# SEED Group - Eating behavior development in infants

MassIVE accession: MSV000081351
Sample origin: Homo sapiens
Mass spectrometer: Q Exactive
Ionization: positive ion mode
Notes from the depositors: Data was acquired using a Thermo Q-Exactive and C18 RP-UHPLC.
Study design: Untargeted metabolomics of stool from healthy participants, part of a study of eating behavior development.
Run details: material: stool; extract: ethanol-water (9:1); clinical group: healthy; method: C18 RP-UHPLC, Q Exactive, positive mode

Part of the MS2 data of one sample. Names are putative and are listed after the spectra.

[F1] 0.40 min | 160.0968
++++ (over 50%) | 86.0965 [C5H12N+ (loss of C2H2O3)], 100.0757 [C5H10NO+ (loss of C2H4O2)], 160.0969 [C7H14NO3+ (precursor)]
+++ (20 to 50%) | 142.1227, 116.0706 [C5H10NO2+ (loss of C2H4O)], 70.0654 [C4H8N+ (loss of C3H6O3)], 142.0863 [C7H12NO2+ (loss of H2O)]
++ (5 to 20%) | 72.0811 [C4H10N+ (loss of C3H4O3)], 98.0601 [C5H8NO+ (loss of C2H6O2)], 99.0440 [C5H7O2+ (loss of C2H7NO)], 82.0653 [C5H8N+ (loss of C2H6O3)], 117.0546 [C5H9O3+ (loss of C2H5N)], 87.0998, 86.0601 [C4H8NO+ (loss of C3H6O2)], 74.0603 [C3H8NO+ (loss of C4H6O2)], 143.1263, 61.0288 [C2H5O2+ (loss of C5H9NO)], 87.0442 [C4H7O2+ (loss of C3H7NO)], 124.0758 [C7H10NO+ (loss of 2 H2O)], 83.0493 [C5H7O+ (loss of C2H7NO2)], 69.0702 [C5H9+ (loss of C2H5NO3)]
+ (up to 5%) | 84.0810 [C5H10N+ (loss of C2H4O3)], 59.0496 [C3H7O+], 73.0287 [C3H5O2+ (loss of C4H9NO)], 132.1018 [C6H14NO2+ (loss of CO)], 144.1019, 57.0340 [C3H5O+], 71.0494 [C4H7O+ (loss of C3H7NO2)]
[F2] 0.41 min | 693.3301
++++ (over 50%) | 129.1022 [C6H13N2O+]
+++ (20 to 50%) | 138.0549 [C7H8NO2+], 84.0809 [C5H10N+], 218.1501 [C9H20N3O3+], 195.1128 [C10H15N2O2+], 490.2510 [C20H36N5O9+]
++ (5 to 20%) | 126.0549 [C6H8NO2+], 144.0655 [C6H10NO3+], 258.1446 [C11H20N3O4+], 84.0445 [C4H6NO+], 116.0706 [C5H10NO2+], 240.1342 [C11H18N3O3+], 201.1231 [C9H17N2O3+], 168.0654 [C8H10NO3+], 191.1178 [C11H15N2O+], 186.0761 [C8H12NO4+]
+ (up to 5%) | 301.1387 [C13H21N2O6+], 102.0550, 489.2666, 130.1059, 196.1162, 284.1596, 147.1126, 98.0600, 167.1178, 329.1820, 383.1925, 401.2025
[F3] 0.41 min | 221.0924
++++ (over 50%) | 175.0865 [C10H11N2O+ (loss of CH2O2)], 158.0601 [C10H8NO+ (loss of CH5NO2)]
+++ (20 to 50%) | 157.0761 [C10H9N2+ (loss of CH2O2 + H2O)], 90.0550 [C3H8NO2+], 130.0651 [C9H8N+ (loss of C2H5NO3)], 203.0814 [C11H11N2O2+ (loss of H2O)], 72.0811
++ (5 to 20%) | 126.0913, 132.0444 [C8H6NO+ (loss of C3H7NO2)], 174.0948, 144.1019, 116.0706 [C5H10NO2+], 202.1074, 100.0757 [C5H10NO+], 133.0318, 221.0923 [C11H13N2O3+ (precursor)], 193.0737, 184.0968, 86.0965, 146.0812, 186.1126, 176.0709 [C10H10NO2+ (loss of CH3NO)], 174.1124, 116.0342 [C4H6NO3+], 130.0507 [C5H8NO3+ (loss of C6H5N)], 102.0550 [C4H8NO2+], 88.0394 [C3H6NO2+], 84.0809 [C5H10N+]
[F4] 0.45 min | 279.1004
++++ (over 50%) | 150.0584 [C5H12NO2S+], 104.0528 [C4H10NS+], 133.0318 [C5H9O2S+]
+++ (20 to 50%) | 84.0445 [C4H6NO+], 116.0706, 136.0757, 214.1437
++ (5 to 20%) | 130.0499 [C5H8NO3+], 56.0499 [C3H6N+], 260.1490, 242.1386, 279.1002 [C10H19N2O5S+ (precursor)], 233.0697, 216.0690 [C9H14NO3S+ (loss of CH5NO2)], 102.0549 [C4H8NO2+], 168.0655 [C8H10NO3+], 114.0372, 145.0734, 262.0738 [C10H16NO5S+ (loss of NH3)], 86.0965, 261.1523, 61.0110 [C2H5S+], 215.1474, 251.0803
+ (up to 5%) | 243.1419, 232.1543, 70.0654, 163.0281
[F5] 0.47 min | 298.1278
++++ (over 50%) | 262.1071 [C14H16NO4+ (loss of 2 H2O)], 234.1124 [C13H16NO3+ (loss of CH2O2 + H2O)], 280.1175 [C14H18NO5+ (loss of H2O)]
+++ (20 to 50%) | 120.0807 [C8H10N+], 152.0567, 103.1229, 86.0965
++ (5 to 20%) | 216.1020 [C13H14NO2+ (loss of CH6O4)], 132.0807 [C9H10N+], 131.0578, 198.0912 [C13H12NO+], 91.0542 [C7H7+], 156.0808 [C11H10N+], 252.1226 [C13H18NO4+ (loss of CH2O2)], 130.0651 [C9H8N+], 144.0808 [C10H10N+], 166.0864 [C9H12NO2+], 244.0966 [C14H14NO3+ (loss of 3 H2O)], 87.0315, 235.1159, 281.1206, 263.1102, 108.0444
+ (up to 5%) | 166.0723, 174.0914 [C11H12NO+], 178.0860 [C10H12NO2+], 131.0489 [C9H7O+], 85.0285 [C4H5O2+]
[F6] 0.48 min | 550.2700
++++ (over 50%) | 200.1393 [C9H18N3O2+], 126.0550 [C6H8NO2+], 228.1343 [C10H18N3O3+]
+++ (20 to 50%) | 86.0965 [C5H12N+], 84.0445 [C4H6NO+], 204.0867 [C8H14NO5+]
++ (5 to 20%) | 183.1128 [C9H15N2O2+], 155.1179 [C8H15N2O+], 138.0550 [C7H8NO2+], 347.1928 [C14H27N4O6+], 329.1819, 120.0657 [C4H10NO3+], 141.1021 [C7H13N2O+], 186.0762 [C8H12NO4+], 120.0806 [C8H10N+], 222.0437, 166.0862 [C9H12NO2+], 88.0393 [C3H6NO2+]
+ (up to 5%) | 243.1341 [C11H19N2O4+], 168.0655 [C8H10NO3+], 201.1424, 313.1379, 127.0583, 87.0553, 144.0656, 102.0548, 330.1646, 229.1375
[F7] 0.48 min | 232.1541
++++ (over 50%) | 85.0284 [C4H5O2+]
+++ (20 to 50%) | 232.1541 [C11H22NO4+ (precursor)]
++ (5 to 20%) | 102.0549 [C4H8NO2+], 173.0806 [C8H13O4+ (loss of C3H9N)], 186.1123 [C9H16NO3+ (loss of C2H6O)], 86.0964 [C5H12N+], 60.0812 [C3H10N+], 74.0602 [C3H8NO+], 56.0499 [C3H6N+], 142.0862 [C7H12NO2+ (loss of C4H10O2)], 140.1069 [C8H14NO+ (loss of C3H8O3)]
+ (up to 5%) | 84.0808 [C5H10N+], 144.1018, 188.0917, 158.1174, 132.1018, 112.1120
[F8] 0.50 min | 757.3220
++++ (over 50%) | 120.0807 [C8H10N+], 126.0549 [C6H8NO2+]
+++ (20 to 50%) | 147.0763 [C5H11N2O3+], 204.0866 [C8H14NO5+]
++ (5 to 20%) | 84.0444 [C4H6NO+], 408.1875, 130.0498 [C5H8NO3+], 262.1181 [C13H16N3O3+], 391.1612, 101.0709 [C4H9N2O+], 244.0923 [C9H14N3O5+], 138.0548 [C7H8NO2+], 217.0974 [C12H13N2O2+], 168.0654 [C8H10NO3+], 245.0921 [C13H13N2O3+], 261.1186 [C9H17N4O5+], 611.2678 [C26H39N6O11+], 186.0761 [C8H12NO4+]
+ (up to 5%) | 374.1343 [C18H20N3O6+], 346.1394 [C17H20N3O5+], 227.0655 [C9H11N2O5+], 121.0841, 465.1967, 75.0443, 226.0818, 144.0654
[F9] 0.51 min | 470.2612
++++ (over 50%) | 70.0654 [C4H8N+]
+++ (20 to 50%) | 169.1335 [C9H17N2O+], 371.1927 [C16H27N4O6+ (loss of C5H9NO)], 197.1284 [C10H17N2O2+], 274.1395 [C11H20N3O5+]
++ (5 to 20%) | 72.0810 [C4H10N+], 120.0807 [C8H10N+], 126.0549 [C6H8NO2+], 98.0600 [C5H8NO+], 199.1077 [C9H15N2O3+], 131.1291 [C5H15N4+], 213.1232 [C10H17N2O3+], 75.0443 [C3H7O2+], 470.2619 [C21H36N5O7+ (precursor)], 86.0965 [C5H12N+], 171.1128 [C8H15N2O2+], 177.0871 [C6H13N2O4+], 166.0861 [C9H12NO2+]
+ (up to 5%) | 116.0704, 129.1021, 84.0445, 150.0550, 195.1124, 396.1577, 396.6587, 128.1070, 338.1280, 74.0603
[F10] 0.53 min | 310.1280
++++ (over 50%) | 120.0807 [C8H10N+], 176.1070 [C11H14NO+], 86.0964 [C5H12N+], 166.0863 [C9H12NO2+], 103.1229
+++ (20 to 50%) | 165.0546 [C9H9O3+], 84.0808 [C5H10N+], 136.0756 [C8H10NO+], 182.0811 [C9H12NO3+], 310.1249 [C15H20NO6+ (precursor)], 292.1173 [C15H18NO5+ (loss of H2O)], 116.0706 [C5H10NO2+], 264.1230 [C14H18NO4+ (loss of CH2O2)], 129.1021, 166.0723, 70.0654 [C4H8N+], 222.1125 [C12H16NO3+ (loss of C3H4O3)], 132.0807 [C9H10N+], 83.0492 [C5H7O+]
++ (5 to 20%) | 127.0389 [C6H7O3+], 244.0967 [C14H14NO3+ (loss of CH6O3)], 232.1331 [C14H18NO2+ (loss of CH2O4)], 84.0445 [C4H6NO+], 130.0862 [C6H12NO2+], 246.1122 [C14H16NO3+ (loss of CH2O2 + H2O)], 206.1033 [C8H16NO5+], 123.0440 [C7H7O2+], 85.0285 [C4H5O2+]
[F11] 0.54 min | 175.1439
++++ (over 50%) | 129.1022 [C6H13N2O+ (loss of C2H6O)], 102.0549 [C4H8NO2+ (loss of C4H11N)], 175.1440 [C8H19N2O2+ (precursor)], 86.0965 [C5H12N+ (loss of C3H7NO2)]
+++ (20 to 50%) | 158.1176 [C8H16NO2+ (loss of NH3)], 112.0757 [C6H10NO+ (loss of C2H9NO)], 130.0863 [C6H12NO2+ (loss of C2H7N)], 69.0702 [C5H9+], 101.0597 [C5H9O2+ (loss of C3H10N2)]
++ (5 to 20%) | 83.0492 [C5H7O+ (loss of C3H12N2O)], 74.0239 [C2H4NO2+], 158.0976, 57.0339 [C3H5O+], 74.0603 [C3H8NO+], 105.0385, 109.0497, 70.0654 [C4H8N+], 100.0757 [C5H10NO+ (loss of C3H9NO)], 87.0441 [C4H7O2+ (loss of C4H12N2)], 84.0808 [C5H10N+ (loss of C3H9NO2)], 119.0729
+ (up to 5%) | 58.0656 [C3H8N+], 114.1277 [C7H16N+ (loss of CH3NO2)], 116.0705 [C5H10NO2+ (loss of C3H9N)], 118.0550, 72.0811, 55.0547, 117.0395
[F12] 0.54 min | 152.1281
++++ (over 50%) | 59.0496 [C3H7O+ (loss of C3H11NO2)]
++ (5 to 20%) | 129.0202, 115.0228, 117.0909 [C6H13O2+ (loss of H2O + NH3)], 100.0243, 128.0192, 106.0175, 130.0166
+ (up to 5%) | 89.0597 [C4H9O2+ (loss of C2H9NO)], 120.0149, 124.0756, 107.9598, 56.9652, 94.0651, 138.0255, 102.0219, 135.1013, 57.0340, 152.1262, 101.0251, 60.0529, 105.0033, 105.0385
[F13] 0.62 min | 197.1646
++++ (over 50%) | 124.0757 [C7H10NO+ (loss of C4H11N)], 180.1382 [C11H18NO+ (loss of NH3)], 197.1647 [C11H21N2O+ (precursor)], 86.0965 [C5H12N+]
+++ (20 to 50%) | 84.0808 [C5H10N+], 150.0549, 140.0454
++ (5 to 20%) | 89.0419, 151.0585, 97.0760 [C5H9N2+], 96.0807 [C6H10N+], 111.0916 [C6H11N2+ (loss of C5H10O)], 162.1277 [C11H16N+ (loss of H2O + NH3)], 121.0283, 179.1539 [C11H19N2+ (loss of H2O)]
+ (up to 5%) | 134.0968 [C9H12N+ (loss of C2H9NO)], 112.0756 [C6H10NO+ (loss of C5H11N)], 181.1417, 69.0701 [C5H9+], 89.0597, 56.9652, 72.0810, 150.1277, 179.1173, 158.0561, 152.1434, 125.0791, 90.0630
[F14] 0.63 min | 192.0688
++++ (over 50%) | 104.0528 [C4H10NS+ (loss of C3H4O3)], 144.0655 [C6H10NO3+ (loss of CH4S)], 98.0600 [C5H8NO+ (loss of C2H6O2S)]
+++ (20 to 50%) | 150.0583 [C5H12NO2S+ (loss of C2H2O)], 133.0317 [C5H9O2S+ (loss of C2H5NO)], 56.0499 [C3H6N+]
++ (5 to 20%) | 61.0110 [C2H5S+], 146.0633 [C6H12NOS+ (loss of CH2O2)], 129.0201, 102.0549 [C4H8NO2+ (loss of C3H6OS)], 56.9652, 146.0270, 121.0648
+ (up to 5%) | 73.0650, 107.9597, 115.0228, 116.1070, 105.9629, 119.0177, 118.0462, 87.0441, 86.0965, 101.0597, 72.0810, 138.0254, 84.9597, 145.0691, 119.0492
[F15] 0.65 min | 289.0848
++++ (over 50%) | 243.0796 [C10H15N2O3S+ (loss of CH2O2)]
+++ (20 to 50%) | 86.0965 [C5H12N+], 116.0706 [C5H10NO2+], 289.0872 [C11H17N2O5S+ (precursor)], 103.1229, 70.0654 [C4H8N+], 156.0477 [C7H10NOS+], 146.0270 [C5H8NO2S+]
++ (5 to 20%) | 100.0215 [C4H6NS+], 72.0810 [C4H10N+], 143.1178 [C7H15N2O+], 202.0530 [C8H12NO3S+ (loss of C3H5NO2)], 197.0743 [C9H13N2OS+ (loss of C2H4O4)], 100.0756 [C5H10NO+], 84.0808 [C5H10N+], 153.1388 [C9H17N2+], 244.0832
+ (up to 5%) | 185.1644, 171.1127 [C8H15N2O2+], 172.1526, 131.0815, 199.1441, 158.0811, 187.1439, 175.1190, 129.1020, 171.1490, 130.0861
[F16] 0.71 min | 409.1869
++++ (over 50%) | 188.0705 [C11H10NO2+]
+++ (20 to 50%) | 205.0971 [C11H13N2O2+]
++ (5 to 20%) | 146.0600 [C9H8NO+]
+ (up to 5%) | 189.0739, 159.0917, 144.0808, 213.1234
[F17] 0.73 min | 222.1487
++++ (over 50%) | 222.1488 [C13H20NO2+ (precursor)], 176.1069 [C11H14NO+ (loss of C2H6O)]
++ (5 to 20%) | 120.0807 [C8H10N+], 158.0963 [C11H12N+ (loss of C2H8O2)], 166.0862 [C9H12NO2+ (loss of C4H8)], 137.0457
+ (up to 5%) | 129.0202, 130.0651, 176.0724, 121.0647 [C8H9O+], 144.0807 [C10H10N+ (loss of C3H10O2)], 193.0170, 86.0964 [C5H12N+], 119.0729, 158.0600, 175.0869, 211.0277, 174.0761, 84.9597, 177.1101, 104.0528, 89.0597, 132.0442, 138.0255, 128.0703, 204.1382, 56.9652, 148.0756
[F18] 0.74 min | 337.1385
++++ (over 50%) | 188.0705 [C11H10NO2+], 291.0745 [C14H13NO6+•], 229.0971 [C13H13N2O2+], 302.1011 [C16H16NO5+ (loss of H2O + NH3)], 146.0600 [C9H8NO+]
+++ (20 to 50%) | 120.0807 [C8H10N+], 177.0433, 166.0862 [C9H12NO2+], 319.1283 [C16H19N2O5+ (loss of H2O)], 156.0809 [C11H10N+], 130.0651 [C9H8N+], 301.1173 [C16H17N2O4+ (loss of 2 H2O)], 221.0694, 188.0550 [C7H10NO5+], 132.0807 [C9H10N+], 202.0863 [C12H12NO2+]
++ (5 to 20%) | 133.0171, 144.0808 [C10H10N+], 247.0487 [C12H9NO5+•], 168.0806 [C12H10N+], 223.1076 [C11H15N2O3+], 142.0499 [C6H8NO3+], 246.1122 [C14H16NO3+ (loss of C2H5NO3)], 138.0551 [C7H8NO2+], 177.1024 [C10H13N2O+], 228.1033, 86.0965 [C5H12N+], 193.0168
[F19] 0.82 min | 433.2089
++++ (over 50%) | 188.0706 [C11H10NO2+]
+++ (20 to 50%) | 205.0972 [C11H13N2O2+]
++ (5 to 20%) | 146.0600 [C9H8NO+], 261.0544, 189.0739
+ (up to 5%) | 159.0918, 144.0806
[F20] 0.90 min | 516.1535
++++ (over 50%) | 334.0956, 306.1004
+++ (20 to 50%) | 193.0171, 352.1068, 211.0278, 188.0592, 403.0708, 239.0226, 257.0330, 385.0594
++ (5 to 20%) | 288.0903, 216.0542, 188.0721, 206.0706 [C13H8N3+], 131.1290 [C5H15N4+], 170.0484, 357.0658 [C10H12F3N4O7+], 316.0855, 205.0970 [C11H13N2O2+], 70.0653 [C4H8N+], 335.0995
+ (up to 5%) | 221.0122, 146.0601, 261.0541, 223.0275, 339.0544, 234.0652, 231.0976
[F21] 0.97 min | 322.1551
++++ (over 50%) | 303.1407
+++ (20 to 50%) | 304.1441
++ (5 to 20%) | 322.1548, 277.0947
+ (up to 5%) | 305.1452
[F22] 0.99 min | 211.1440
++++ (over 50%) | 148.1120 [C10H14N+ (loss of CH5NO2)], 175.1229 [C11H15N2+ (loss of 2 H2O)], 211.1440 [C11H19N2O2+ (precursor)]
+++ (20 to 50%) | 89.0419
++ (5 to 20%) | 111.0916 [C6H11N2+], 86.0964 [C5H12N+], 193.0171, 166.0860 [C9H12NO2+ (loss of C2H7N)], 87.0441 [C4H7O2+], 84.0808 [C5H10N+], 56.9652, 72.0810 [C4H10N+], 149.0597, 70.0653 [C4H8N+]
+ (up to 5%) | 149.1160, 193.1328 [C11H17N2O+ (loss of H2O)], 84.9597, 189.0431, 134.0965, 194.1174, 176.1265, 120.0812, 105.0335, 162.1128, 121.0651, 55.0547, 84.0445, 61.0110

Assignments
F1 (160.0968): Ion formula C7H14NO3+; adduct and structure open.
F2 (693.3301): Likely formula C28H48N6O14 ([M+H]+, ion C28H49N6O14+).
Possible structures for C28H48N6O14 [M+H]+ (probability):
  CC(=O)NC1C(O)OC(CO)C(O)C1OC(C)C(=O)NC(C)C(=O)NC(CCC(=O)NC(CCCCN)C(=O)NC(C)C(=O)O)C(=O)O: 0.49
  other: 0.51
F3 (221.0924): Likely formula C11H12N2O3 ([M+H]+, ion C11H13N2O3+).
Possible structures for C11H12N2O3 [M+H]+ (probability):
  Oxindolylalanine, NC(CC1C(=O)Nc2ccccc21)C(=O)O: 0.38
  2-amino-3-(3-hydroxyindol-3-yl)propanoic acid, NC(CC1(O)C=Nc2ccccc21)C(=O)O: 0.06
  O=CC1CC2(O)c3ccccc3NC2(O)N1: 0.04
  other: 0.52
F4 (279.1004): Level 3: C10H18N2O5S | [M+H]+ | gamma-Glutamylmethionine or isomer | CSCCC(N=C(O)CCC(N)C(=O)O)C(=O)O
F5 (298.1278): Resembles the [M+H]+ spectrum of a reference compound (O=CC(NC(Cc1ccccc1)C(=O)O)C(O)C(O)C(O)CO, m/z 328.1391); the precursor differs by -CH2O. That gives C14H19NO6 ([M+H]+). The formula is firmer than the structure.
F6 (550.2700): Likely formula C22H39N5O11 ([M+H]+, ion C22H40N5O11+).
Possible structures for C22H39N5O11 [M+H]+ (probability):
  CC(=O)NC1C(OC(C)C(NC(=O)C(CC(C)C)NC(=O)C(N)CC(N)=O)C(=O)O)OC(CO)C(O)C1O (in silico): 0.07
  CC(=O)NC1C(NC(=O)CC(N)C(=O)NC(CC(C)C)C(=O)NC(C(=O)O)C(C)O)OC(CO)C(O)C1O (in silico): 0.07
  CCC(C)C(NC(=O)C(N)CC(N)=O)C(=O)NC(C(=O)O)C(C)OC1OC(CO)C(O)C(O)C1NC(C)=O (in silico): 0.03
  other: 0.83
F7 (232.1541): [M+H]+ of CAR 4:0, C11H21NO4 (rule-based lipid annotation).
F8 (757.3220): Likely formula C32H48N6O15 ([M+H]+, ion C32H49N6O15+). Likely class: Polypeptides.
F9 (470.2612): Likely formula C21H35N5O7 ([M+H]+, ion C21H36N5O7+). Likely class: Polypeptides.
Possible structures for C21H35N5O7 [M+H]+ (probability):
  CC(C)C(N)C(=O)N1CCCC1C(=O)N1CCCC1C(=O)NC(C(=O)NCC(=O)O)C(C)O (in silico): 0.22
  other: 0.78
F10 (310.1280): Likely formula C15H19NO6 ([M+H]+, ion C15H20NO6+). Likely class: Carboxylic acids and derivatives.
F11 (175.1439): Likely formula C8H18N2O2 ([M+H]+, ion C8H19N2O2+).
Possible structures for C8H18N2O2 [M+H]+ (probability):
  ethyl N-(5-aminopentyl)carbamate, CCOC(=O)NCCCCCN: 0.13
  CC(O)C(=O)NCCCCCN (in silico): 0.07
  other: 0.80
F12 (152.1281): Likely formula C6H14O3 ([M+NH4]+, ion C6H18NO3+). Likely class: Organooxygen compounds.
Possible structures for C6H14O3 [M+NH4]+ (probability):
  poly(propylene glycol) macromolecule, CC(O)COC(C)CO: 0.12
  1,1'-oxydi-2-propanol, CC(O)COCC(C)O: 0.07
  other: 0.81
F13 (197.1646): Ion formula C11H21N2O+; adduct and structure open.
F14 (192.0688): N-acetyl-dl-methionine, C7H13NO3S, [M+H]+, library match (level 2). SMILES N(=C(C)O)C(CCSC)C(=O)O Alternative with the same formula: CCCC(=O)NC(CS)C(=O)O. Belongs to Organic acids and derivatives / Carboxylic acids and derivatives.
F15 (289.0848): Likely formula C11H16N2O5S ([M+H]+, ion C11H17N2O5S+). Likely class: Carboxylic acids and derivatives.
Possible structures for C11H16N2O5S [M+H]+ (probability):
  O=C(O)C1CSCC(C(=O)N2CCCC2C(=O)O)N1 (in silico): 0.12
  other: 0.88
F16 (409.1869): Ion formula C22H25N4O4+; adduct and structure open. Likely class: Indoles and derivatives.
Possible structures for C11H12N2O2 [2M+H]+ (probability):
  Tryptophan, NC(Cc1c[nH]c2ccccc12)C(=O)O: 0.30
  other: 0.70
F17 (222.1487): Ion formula C13H20NO2+; adduct and structure open.
F18 (337.1385): Likely formula C16H20N2O6 ([M+H]+, ion C16H21N2O6+).
F19 (433.2089): Likely formula C21H28N4O6 ([M+H]+, ion C21H29N4O6+).
F20 (516.1535): Formula only (level 4): C17H24F3N5O10, [M+H]+.
F21 (322.1551): Unassigned.
F22 (211.1440): Ion formula C11H19N2O2+; adduct and structure open.
